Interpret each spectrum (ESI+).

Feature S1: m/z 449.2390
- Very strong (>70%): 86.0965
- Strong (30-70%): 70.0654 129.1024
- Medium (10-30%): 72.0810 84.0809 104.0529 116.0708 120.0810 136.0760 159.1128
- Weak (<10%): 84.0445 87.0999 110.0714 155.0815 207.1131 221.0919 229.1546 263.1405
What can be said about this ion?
Likely formula C22H32N4O6 ([M+H]+, ion C22H33N4O6+). RT = 158 s.
Peak formulas, by exact mass: 263.1405 = C14H19N2O3+ (loss of C8H14N2O3); 229.1546 = C11H21N2O3+; 221.0919 = C11H13N2O3+; 207.1131 = C11H15N2O2+; 159.1128 = C7H15N2O2+; 155.0815 = C7H11N2O2+; 136.0760 = C8H10NO+; 129.1024 = C6H13N2O+; 120.0810 = C8H10N+; 116.0708 = C5H10NO2+; 110.0714 = C5H8N3+; 86.0965 = C5H12N+; 84.0809 = C5H10N+; 84.0445 = C4H6NO+; 72.0810 = C4H10N+; 70.0654 = C4H8N+

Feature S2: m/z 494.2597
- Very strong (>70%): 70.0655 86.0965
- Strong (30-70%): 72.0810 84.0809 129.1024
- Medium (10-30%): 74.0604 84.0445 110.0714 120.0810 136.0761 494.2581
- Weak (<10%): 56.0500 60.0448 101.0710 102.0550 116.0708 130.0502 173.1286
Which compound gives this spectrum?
Likely formula C21H37N5O7 ([M+Na]+, ion C21H37N5NaO7+). Class: Polypeptides. This ion alone may not settle the call. RT = 130 s.
Peak formulas, by exact mass: 494.2581 = C21H37N5NaO7+ precursor; 173.1286 = C8H17N2O2+; 136.0761 = C8H10NO+; 130.0502 = C5H8NO3+; 129.1024 = C6H13N2O+; 120.0810 = C8H10N+; 116.0708 = C5H10NO2+; 110.0714 = C5H8N3+; 102.0550 = C4H8NO2+; 101.0710 = C4H9N2O+; 86.0965 = C5H12N+; 84.0809 = C5H10N+; 84.0445 = C4H6NO+; 74.0604 = C3H8NO+; 72.0810 = C4H10N+; 70.0655 = C4H8N+; 60.0448 = C2H6NO+; 56.0500 = C3H6N+

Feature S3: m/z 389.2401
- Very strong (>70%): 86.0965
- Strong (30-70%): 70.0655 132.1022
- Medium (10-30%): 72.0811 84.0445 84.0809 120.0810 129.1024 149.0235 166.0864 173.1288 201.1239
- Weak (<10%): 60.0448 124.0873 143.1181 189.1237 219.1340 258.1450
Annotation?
Likely formula C17H32N4O6 ([M+H]+, ion C17H33N4O6+). Class: Polypeptides. RT = 143 s.
Peak formulas, by exact mass: 258.1450 = C11H20N3O4+ (loss of C6H13NO2); 219.1340 = C9H19N2O4+ (loss of C8H14N2O2); 201.1239 = C9H17N2O3+ (loss of C8H16N2O3); 189.1237 = C8H17N2O3+; 173.1288 = C8H17N2O2+; 166.0864 = C9H12NO2+; 149.0235 = C8H5O3+; 143.1181 = C7H15N2O+; 132.1022 = C6H14NO2+; 129.1024 = C6H13N2O+; 124.0873 = C6H10N3+; 120.0810 = C8H10N+; 86.0965 = C5H12N+; 84.0809 = C5H10N+; 84.0445 = C4H6NO+; 72.0811 = C4H10N+; 70.0655 = C4H8N+; 60.0448 = C2H6NO+

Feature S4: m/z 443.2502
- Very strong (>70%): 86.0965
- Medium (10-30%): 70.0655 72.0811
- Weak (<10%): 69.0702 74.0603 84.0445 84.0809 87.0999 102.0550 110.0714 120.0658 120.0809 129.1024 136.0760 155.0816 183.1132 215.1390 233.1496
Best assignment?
Composition C20H35N4O7+; not identified further. This ion alone may not settle the call. RT = 148 s.
Peak formulas, by exact mass: 233.1496 = C10H21N2O4+; 183.1132 = C9H15N2O2+; 129.1024 = C6H13N2O+; 120.0658 = C4H10NO3+; 86.0965 = C5H12N+; 84.0809 = C5H10N+; 72.0811 = C4H10N+; 70.0655 = C4H8N+

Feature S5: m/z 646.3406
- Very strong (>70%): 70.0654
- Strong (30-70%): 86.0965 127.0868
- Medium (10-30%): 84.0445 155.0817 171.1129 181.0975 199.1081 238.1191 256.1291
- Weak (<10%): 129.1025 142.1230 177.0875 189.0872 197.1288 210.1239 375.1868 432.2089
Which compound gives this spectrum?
Likely formula C27H47N7O11 ([M+H]+, ion C27H48N7O11+). Class: Polypeptides. RT = 113 s.
Peak formulas, by exact mass: 432.2089 = C17H30N5O8+; 256.1291 = C11H18N3O4+; 238.1191 = C11H16N3O3+; 210.1239 = C10H16N3O2+; 199.1081 = C9H15N2O3+; 197.1288 = C10H17N2O2+; 189.0872 = C7H13N2O4+; 181.0975 = C9H13N2O2+; 177.0875 = C6H13N2O4+; 171.1129 = C8H15N2O2+; 155.0817 = C7H11N2O2+; 142.1230 = C8H16NO+; 129.1025 = C6H13N2O+; 127.0868 = C6H11N2O+; 86.0965 = C5H12N+; 84.0445 = C4H6NO+; 70.0654 = C4H8N+

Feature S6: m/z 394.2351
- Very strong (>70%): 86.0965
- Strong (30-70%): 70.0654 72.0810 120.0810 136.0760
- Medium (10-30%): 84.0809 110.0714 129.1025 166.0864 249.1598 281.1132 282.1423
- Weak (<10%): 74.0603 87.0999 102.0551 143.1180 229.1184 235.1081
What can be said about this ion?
Likely formula C20H31N3O5 ([M+H]+, ion C20H32N3O5+). RT = 151 s.
Peak formulas, by exact mass: 281.1132 = C13H17N2O5+ (loss of C7H15N); 249.1598 = C14H21N2O2+ (loss of C6H11NO3); 235.1081 = C12H15N2O3+ (loss of C8H17NO2); 229.1184 = C10H17N2O4+ (loss of C10H15NO); 166.0864 = C9H12NO2+; 143.1180 = C7H15N2O+; 136.0760 = C8H10NO+; 129.1025 = C6H13N2O+; 120.0810 = C8H10N+; 110.0714 = C5H8N3+; 102.0551 = C4H8NO2+; 86.0965 = C5H12N+; 84.0809 = C5H10N+; 74.0603 = C3H8NO+; 72.0810 = C4H10N+; 70.0654 = C4H8N+

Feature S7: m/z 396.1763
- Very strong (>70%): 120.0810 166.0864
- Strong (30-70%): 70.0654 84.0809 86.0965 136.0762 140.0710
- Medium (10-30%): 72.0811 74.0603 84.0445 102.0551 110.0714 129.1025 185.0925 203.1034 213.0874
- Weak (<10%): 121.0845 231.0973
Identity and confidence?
Level 3: related to the [M+H]+ ion of Glu-Val-Phe, CC(C)C(NC(=O)C(N)CCC(=O)O)C(=O)NC(Cc1ccccc1)C(=O)O, with +O -CH2 (+1.9793 Da). Likely C18H25N3O7, observed as [M+H]+. The link is tentative. RT = 104 s.
Peak formulas, by exact mass: 231.0973 = C9H15N2O5+ (loss of C9H11NO2); 213.0874 = C9H13N2O4+ (loss of C9H13NO3); 203.1034 = C8H15N2O4+ (loss of C10H11NO3); 185.0925 = C8H13N2O3+; 166.0864 = C9H12NO2+; 140.0710 = C7H10NO2+; 136.0762 = C8H10NO+; 129.1025 = C6H13N2O+; 120.0810 = C8H10N+; 110.0714 = C5H8N3+; 102.0551 = C4H8NO2+; 86.0965 = C5H12N+; 84.0809 = C5H10N+; 84.0445 = C4H6NO+; 74.0603 = C3H8NO+; 72.0811 = C4H10N+; 70.0654 = C4H8N+

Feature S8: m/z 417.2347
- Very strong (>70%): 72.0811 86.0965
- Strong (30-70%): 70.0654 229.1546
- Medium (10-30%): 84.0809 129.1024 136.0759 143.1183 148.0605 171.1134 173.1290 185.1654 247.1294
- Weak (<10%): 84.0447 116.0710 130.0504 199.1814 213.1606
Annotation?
Likely formula C18H32N4O7 ([M+H]+, ion C18H33N4O7+). RT = 100 s.
Peak formulas, by exact mass: 247.1294 = C10H19N2O5+ (loss of C8H14N2O2); 229.1546 = C11H21N2O3+ (loss of C7H12N2O4); 213.1606 = C11H21N2O2+; 199.1814 = C11H23N2O+; 185.1654 = C10H21N2O+; 173.1290 = C8H17N2O2+; 171.1134 = C8H15N2O2+; 148.0605 = C5H10NO4+; 143.1183 = C7H15N2O+; 136.0759 = C8H10NO+; 130.0504 = C5H8NO3+; 129.1024 = C6H13N2O+; 116.0710 = C5H10NO2+; 86.0965 = C5H12N+; 84.0809 = C5H10N+; 84.0447 = C4H6NO+; 72.0811 = C4H10N+; 70.0654 = C4H8N+

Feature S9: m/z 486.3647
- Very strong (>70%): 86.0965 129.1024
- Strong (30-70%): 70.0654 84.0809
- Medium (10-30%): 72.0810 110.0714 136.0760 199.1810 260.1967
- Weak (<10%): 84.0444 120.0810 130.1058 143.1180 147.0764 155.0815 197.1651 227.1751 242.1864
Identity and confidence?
Likely formula C24H47N5O5 ([M+H]+, ion C24H48N5O5+). RT = 155 s.
Peak formulas, by exact mass: 260.1967 = C12H26N3O3+; 242.1864 = C12H24N3O2+; 227.1751 = C12H23N2O2+; 199.1810 = C11H23N2O+; 197.1651 = C11H21N2O+; 155.0815 = C7H11N2O2+; 147.0764 = C5H11N2O3+; 143.1180 = C7H15N2O+; 136.0760 = C8H10NO+; 129.1024 = C6H13N2O+; 120.0810 = C8H10N+; 110.0714 = C5H8N3+; 86.0965 = C5H12N+; 84.0809 = C5H10N+; 84.0444 = C4H6NO+; 72.0810 = C4H10N+; 70.0654 = C4H8N+

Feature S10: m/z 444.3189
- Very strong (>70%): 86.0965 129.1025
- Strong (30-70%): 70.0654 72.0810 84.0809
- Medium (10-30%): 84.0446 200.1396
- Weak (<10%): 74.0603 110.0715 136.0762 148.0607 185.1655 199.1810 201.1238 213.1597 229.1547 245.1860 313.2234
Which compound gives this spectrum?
Likely formula C21H41N5O5 ([M+H]+, ion C21H42N5O5+). RT = 117 s.
Peak formulas, by exact mass: 313.2234 = C15H29N4O3+ (loss of C6H13NO2); 245.1860 = C12H25N2O3+ (loss of C9H17N3O2); 229.1547 = C11H21N2O3+; 213.1597 = C11H21N2O2+; 201.1238 = C9H17N2O3+; 200.1396 = C9H18N3O2+; 199.1810 = C11H23N2O+; 185.1655 = C10H21N2O+; 148.0607 = C5H10NO4+; 136.0762 = C8H10NO+; 129.1025 = C6H13N2O+; 110.0715 = C5H8N3+; 86.0965 = C5H12N+; 84.0809 = C5H10N+; 84.0446 = C4H6NO+; 74.0603 = C3H8NO+; 72.0810 = C4H10N+; 70.0654 = C4H8N+

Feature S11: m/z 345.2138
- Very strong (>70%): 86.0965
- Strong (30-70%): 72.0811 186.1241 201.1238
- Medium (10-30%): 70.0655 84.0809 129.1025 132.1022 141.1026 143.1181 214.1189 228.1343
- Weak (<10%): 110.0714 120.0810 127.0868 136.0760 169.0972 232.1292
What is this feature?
Likely formula C15H28N4O5 ([M+H]+, ion C15H29N4O5+). RT = 125 s.
Possible structures for C15H28N4O5 [M+H]+ (probability): Asn-Val-Ile, CCC(C)C(NC(=O)C(NC(=O)C(N)CC(N)=O)C(C)C)C(=O)O 0.16; Asn-Val-Leu, CC(C)CC(NC(=O)C(NC(=O)C(N)CC(N)=O)C(C)C)C(=O)O 0.06; none of these 0.78
Peak formulas, by exact mass: 232.1292 = C9H18N3O4+ (loss of C6H11NO); 228.1343 = C10H18N3O3+ (loss of C5H11NO2); 214.1189 = C9H16N3O3+ (loss of C6H13NO2); 201.1238 = C9H17N2O3+ (loss of C6H12N2O2); 186.1241 = C8H16N3O2+ (loss of C7H13NO3); 169.0972 = C8H13N2O2+ (loss of C7H16N2O3); 143.1181 = C7H15N2O+; 141.1026 = C7H13N2O+; 136.0760 = C8H10NO+; 132.1022 = C6H14NO2+; 129.1025 = C6H13N2O+; 127.0868 = C6H11N2O+; 120.0810 = C8H10N+; 110.0714 = C5H8N3+; 86.0965 = C5H12N+; 84.0809 = C5H10N+; 72.0811 = C4H10N+; 70.0655 = C4H8N+

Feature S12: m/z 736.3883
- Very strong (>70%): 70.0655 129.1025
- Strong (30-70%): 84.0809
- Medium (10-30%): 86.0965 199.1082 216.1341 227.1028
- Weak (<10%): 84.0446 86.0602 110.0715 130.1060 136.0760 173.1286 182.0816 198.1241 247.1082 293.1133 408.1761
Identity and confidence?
Likely formula C34H53N7O11 ([M+H]+, ion C34H54N7O11+). RT = 125 s.
Peak formulas, by exact mass: 408.1761 = C19H26N3O7+; 227.1028 = C10H15N2O4+; 216.1341 = C9H18N3O3+; 199.1082 = C9H15N2O3+; 129.1025 = C6H13N2O+; 110.0715 = C5H8N3+; 86.0965 = C5H12N+; 86.0602 = C4H8NO+; 84.0809 = C5H10N+; 70.0655 = C4H8N+

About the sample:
Organism: Escherichia coli
Acquired on: Q Exactive
Preparation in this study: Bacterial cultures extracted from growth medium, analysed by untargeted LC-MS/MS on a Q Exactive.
Treatment: bile acids added
Strain: G000008865 | Escherichia coli Nissle 1917
Time: 72 h
Material: bacterial culture
Project: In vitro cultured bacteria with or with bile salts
